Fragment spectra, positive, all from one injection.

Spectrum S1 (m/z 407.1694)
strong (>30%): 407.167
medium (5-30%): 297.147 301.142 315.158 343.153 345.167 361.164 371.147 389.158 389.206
Likely formula C21H26O8 ([M+H]+, ion C21H27O8+). RT 5.2 min.
Peak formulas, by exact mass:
297.147: C19H21O3+
301.142: C18H21O4+
315.158: C19H23O4+ (C2H4O4 lost)
343.153: C20H23O5+ (CH2O2 + H2O lost)
345.167: C20H25O5+ (CH2O3 lost)
361.164: C20H25O6+ (CH2O2 lost)
371.147: C21H23O6+ (2 H2O lost)
389.158: C21H25O7+ (H2O lost)
407.167: C21H27O8+ precursor

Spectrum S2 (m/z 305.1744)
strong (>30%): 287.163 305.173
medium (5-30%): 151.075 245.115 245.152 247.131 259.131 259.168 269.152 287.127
The ion is C18H25O4+. RT 6.3 min.
Peak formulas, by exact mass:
151.075: C9H11O2+
245.115: C15H17O3+ (C3H8O lost)
245.152: C16H21O2+ (C2H4O2 lost)
247.131: C15H19O3+ (C3H6O lost)
259.131: C16H19O3+ (C2H6O lost)
259.168: C17H23O2+ (CH2O2 lost)
269.152: C18H21O2+ (2 H2O lost)
287.163: C18H23O3+ (H2O lost)
305.173: C18H25O4+ precursor

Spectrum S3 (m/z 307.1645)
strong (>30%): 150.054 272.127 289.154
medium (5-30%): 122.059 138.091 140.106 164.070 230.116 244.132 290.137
The ion is C16H23N2O4+. RT 5.0 min.
Peak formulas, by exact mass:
122.059: C7H8NO+
138.091: C8H12NO+
140.106: C8H14NO+
150.054: C8H8NO2+
164.070: C9H10NO2+
230.116: C14H16NO2+ (C2H7NO2 lost)
244.132: C15H18NO2+ (CH5NO2 lost)
272.127: C16H18NO3+ (H2O + NH3 lost)
289.154: C16H21N2O3+ (H2O lost)
290.137: C16H20NO4+ (NH3 lost)

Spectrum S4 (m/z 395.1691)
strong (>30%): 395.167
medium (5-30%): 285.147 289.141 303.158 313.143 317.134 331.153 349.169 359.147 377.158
Likely formula C20H26O8 ([M+H]+, ion C20H27O8+). Class: Prenol lipids. RT 4.7 min.
Peak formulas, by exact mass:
285.147: C18H21O3+
303.158: C18H23O4+ (C2H4O4 lost)
313.143: C19H21O4+ (CH6O4 lost)
331.153: C19H23O5+ (CH2O2 + H2O lost)
359.147: C20H23O6+ (2 H2O lost)
377.158: C20H25O7+ (H2O lost)
395.167: C20H27O8+ precursor

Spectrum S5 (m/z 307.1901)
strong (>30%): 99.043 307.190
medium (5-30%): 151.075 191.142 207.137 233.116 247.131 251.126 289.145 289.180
The ion is C18H27O4+. RT 6.6 min.
Peak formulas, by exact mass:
99.043: C5H7O2+
151.075: C9H11O2+
191.142: C13H19O+
207.137: C13H19O2+
233.116: C14H17O3+ (C4H10O lost)
247.131: C15H19O3+ (C3H8O lost)
251.126: C14H19O4+ (C4H8 lost)
289.180: C18H25O3+ (H2O lost)
307.190: C18H27O4+ precursor

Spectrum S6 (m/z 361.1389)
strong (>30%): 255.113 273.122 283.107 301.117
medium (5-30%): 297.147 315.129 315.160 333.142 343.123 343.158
Likely formula C18H20N2O6 ([M+H]+, ion C18H21N2O6+). RT 4.6 min.
Structure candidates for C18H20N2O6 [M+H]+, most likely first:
0.09 CC1=C(CCC(=O)O)C(=Cc2[nH]c(C=O)c(C)c2CCC(=O)O)NC1=O (in silico)
0.03 Cc1c(-c2[nH]c(C=O)c(CCC(=O)O)c2C)[nH]c(C=O)c1CCC(=O)O (in silico)
0.03 Cc1c(C=O)[nH]c(-c2[nH]c(C=O)c(C)c2CCC(=O)O)c1CCC(=O)O (in silico)
0.85 none of these
Peak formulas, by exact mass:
273.122: C15H17N2O3+ (C3H4O3 lost)
283.107: C16H15N2O3+ (C2H6O3 lost)
301.117: C16H17N2O4+ (C2H4O2 lost)
333.142: C17H21N2O5+ (CO lost)

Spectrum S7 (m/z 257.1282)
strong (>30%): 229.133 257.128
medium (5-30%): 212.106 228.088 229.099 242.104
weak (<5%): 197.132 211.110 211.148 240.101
The ion is C15H17N2O2+. RT 6.4 min.
Peak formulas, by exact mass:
212.106: C14H14NO+ (CH3NO lost)
228.088: C13H12N2O2+•
229.133: C14H17N2O+ (CO lost)
240.101: C15H14NO2+ (NH3 lost)
242.104: C14H14N2O2+•
257.128: C15H17N2O2+ precursor

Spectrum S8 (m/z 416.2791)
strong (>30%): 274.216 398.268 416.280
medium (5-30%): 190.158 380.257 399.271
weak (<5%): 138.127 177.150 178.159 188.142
Likely formula C25H37NO4 ([M+H]+, ion C25H38NO4+). RT 4.7 min.
Structure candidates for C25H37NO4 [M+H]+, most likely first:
0.07 Cytochrysin B, CC1=CC2C=C(C)C(C)C3C(CC(C)C)NC(=O)C23OC(=O)C=CC(O)CC(C)C1
0.05 Phomacin C, CC1=CC2C=C(C)C(C)C3C(CC(C)C)NC(=O)C23C(=O)C=CC(O)CC(CO)C1
0.88 none of these
Peak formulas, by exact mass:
138.127: C9H16N+
178.159: C12H20N+
190.158: C13H20N+
274.216: C18H28NO+
380.257: C25H34NO2+ (2 H2O lost)
398.268: C25H36NO3+ (H2O lost)
416.280: C25H38NO4+ precursor

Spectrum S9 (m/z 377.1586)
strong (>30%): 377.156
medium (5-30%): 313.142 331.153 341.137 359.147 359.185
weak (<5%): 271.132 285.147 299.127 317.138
The ion is C20H25O7+. RT 5.2 min.
Peak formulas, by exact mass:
271.132: C17H19O3+
285.147: C18H21O3+ (C2H4O4 lost)
299.127: C18H19O4+ (C2H6O3 lost)
313.142: C19H21O4+ (CH2O2 + H2O lost)
331.153: C19H23O5+ (CH2O2 lost)
341.137: C20H21O5+ (2 H2O lost)
359.147: C20H23O6+ (H2O lost)
377.156: C20H25O7+ precursor

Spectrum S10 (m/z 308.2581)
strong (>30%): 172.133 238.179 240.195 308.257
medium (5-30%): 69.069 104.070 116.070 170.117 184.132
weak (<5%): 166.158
The ion is C19H34NO2+. RT 5.9 min.
Peak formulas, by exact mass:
69.069: C5H9+
104.070: C4H10NO2+
116.070: C5H10NO2+
170.117: C9H16NO2+
172.133: C9H18NO2+
184.132: C10H18NO2+
238.179: C14H24NO2+ (C5H10 lost)
240.195: C14H26NO2+ (C5H8 lost)
308.257: C19H34NO2+ precursor

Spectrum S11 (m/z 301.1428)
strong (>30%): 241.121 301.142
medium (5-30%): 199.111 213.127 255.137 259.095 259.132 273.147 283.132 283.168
The ion is C18H21O4+. RT 6.1 min.
Peak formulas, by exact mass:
199.111: C14H15O+
213.127: C15H17O+ (C3H4O3 lost)
241.121: C16H17O2+ (C2H4O2 lost)
255.137: C17H19O2+ (CH2O2 lost)
259.095: C15H15O4+ (C3H6 lost)
259.132: C16H19O3+ (C2H2O lost)
273.147: C17H21O3+ (CO lost)
283.132: C18H19O3+ (H2O lost)
301.142: C18H21O4+ precursor

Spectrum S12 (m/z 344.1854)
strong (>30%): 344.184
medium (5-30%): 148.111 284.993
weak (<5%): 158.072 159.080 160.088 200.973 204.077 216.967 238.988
The ion is best explained as C20H26NO4+. RT 3.6 min.
Peak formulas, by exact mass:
148.111: C10H14N+
158.072: C11H10O+•
159.080: C11H11O+
204.077: C12H12O3+•
344.184: C20H26NO4+ precursor

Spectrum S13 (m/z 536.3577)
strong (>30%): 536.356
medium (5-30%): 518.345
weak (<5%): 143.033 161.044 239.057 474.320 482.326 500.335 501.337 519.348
Best ion formula, uncertain: C30H50NO7+. RT 5.7 min.
Structure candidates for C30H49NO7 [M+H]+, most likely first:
0.10 CNCCC(C)C(C)C(O)C1OC2CC3(O)C4=CC(=O)C5CC(O)C(O)CC5(C)C4CCC3(C)C2C1(C)O
0.90 none of these
Peak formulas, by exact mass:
143.033: C6H7O4+
161.044: C6H9O5+
474.320: C28H44NO5+ (C2H6O2 lost)
500.335: C30H46NO5+ (2 H2O lost)
518.345: C30H48NO6+ (H2O lost)
536.356: C30H50NO7+ precursor

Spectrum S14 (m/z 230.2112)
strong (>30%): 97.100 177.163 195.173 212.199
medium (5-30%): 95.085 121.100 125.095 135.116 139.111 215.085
The ion is C13H28NO2+. RT 6.6 min.
Peak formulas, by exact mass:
95.085: C7H11+
97.100: C7H13+
121.100: C9H13+
125.095: C8H13O+
135.116: C10H15+ (C3H13NO2 lost)
177.163: C13H21+ (2 H2O + NH3 lost)
195.173: C13H23O+ (H2O + NH3 lost)
212.199: C13H26NO+ (H2O lost)

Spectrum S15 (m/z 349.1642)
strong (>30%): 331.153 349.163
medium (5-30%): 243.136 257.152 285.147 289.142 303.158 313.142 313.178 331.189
Likely formula C19H24O6 ([M+H]+, ion C19H25O6+). RT 5.6 min.
Peak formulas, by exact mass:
243.136: C16H19O2+
257.152: C17H21O2+ (C2H4O4 lost)
285.147: C18H21O3+ (CH2O2 + H2O lost)
289.142: C17H21O4+ (C2H4O2 lost)
303.158: C18H23O4+ (CH2O2 lost)
313.142: C19H21O4+ (2 H2O lost)
331.153: C19H23O5+ (H2O lost)
349.163: C19H25O6+ precursor

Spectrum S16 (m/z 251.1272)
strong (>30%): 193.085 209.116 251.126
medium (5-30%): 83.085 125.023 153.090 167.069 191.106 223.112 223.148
The ion is C14H19O4+. RT 6.1 min.
Peak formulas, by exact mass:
83.085: C6H11+
125.023: C6H5O3+
153.090: C9H13O2+ (C5H6O2 lost)
167.069: C9H11O3+ (C5H8O lost)
191.106: C12H15O2+ (C2H4O2 lost)
193.085: C11H13O3+ (C3H6O lost)
209.116: C12H17O3+ (C2H2O lost)
251.126: C14H19O4+ precursor

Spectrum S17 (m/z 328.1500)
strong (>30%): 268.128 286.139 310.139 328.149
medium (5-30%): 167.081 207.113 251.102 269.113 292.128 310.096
Best ion formula, uncertain: C14H22N3O6+. RT 2.3 min.
Peak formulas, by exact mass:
167.081: C8H11N2O2+
207.113: C11H15N2O2+
251.102: C12H15N2O4+ (C2H7NO2 lost)
268.128: C12H18N3O4+ (C2H4O2 lost)
269.113: C12H17N2O5+ (C2H5NO lost)
286.139: C12H20N3O5+ (C2H2O lost)
292.128: C14H18N3O4+ (2 H2O lost)
310.139: C14H20N3O5+ (H2O lost)
328.149: C14H22N3O6+ precursor

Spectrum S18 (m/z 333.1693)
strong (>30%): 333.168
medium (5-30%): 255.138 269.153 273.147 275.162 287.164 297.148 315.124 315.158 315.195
The ion is C19H25O5+. RT 6.3 min.
Peak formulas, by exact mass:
269.153: C18H21O2+ (CH2O2 + H2O lost)
273.147: C17H21O3+ (C2H4O2 lost)
287.164: C18H23O3+ (CH2O2 lost)
315.158: C19H23O4+ (H2O lost)
333.168: C19H25O5+ precursor

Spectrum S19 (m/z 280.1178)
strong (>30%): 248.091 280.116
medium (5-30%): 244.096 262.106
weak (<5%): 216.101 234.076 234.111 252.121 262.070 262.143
The ion is C14H18NO5+. RT 2.5 min.
Peak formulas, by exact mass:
234.111: C13H16NO3+ (CH2O2 lost)
244.096: C14H14NO3+ (2 H2O lost)
248.091: C13H14NO4+ (CH4O lost)
262.106: C14H16NO4+ (H2O lost)
280.116: C14H18NO5+ precursor

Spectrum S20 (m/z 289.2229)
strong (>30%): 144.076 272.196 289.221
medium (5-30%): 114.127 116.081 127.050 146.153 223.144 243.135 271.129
Best formula C13H28N4O3 as [M+H]+; not identified further. RT 4.5 min.
Peak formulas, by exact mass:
114.127: C7H16N+
116.081: C4H10N3O+
127.050: C5H7N2O2+
144.076: C5H10N3O2+
146.153: C8H20NO+
272.196: C13H26N3O3+ (NH3 lost)
289.221: C13H29N4O3+ precursor

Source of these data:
Source given for the study: environmental samples
Mass spectrometer: LTQ Orbitrap Elite
Study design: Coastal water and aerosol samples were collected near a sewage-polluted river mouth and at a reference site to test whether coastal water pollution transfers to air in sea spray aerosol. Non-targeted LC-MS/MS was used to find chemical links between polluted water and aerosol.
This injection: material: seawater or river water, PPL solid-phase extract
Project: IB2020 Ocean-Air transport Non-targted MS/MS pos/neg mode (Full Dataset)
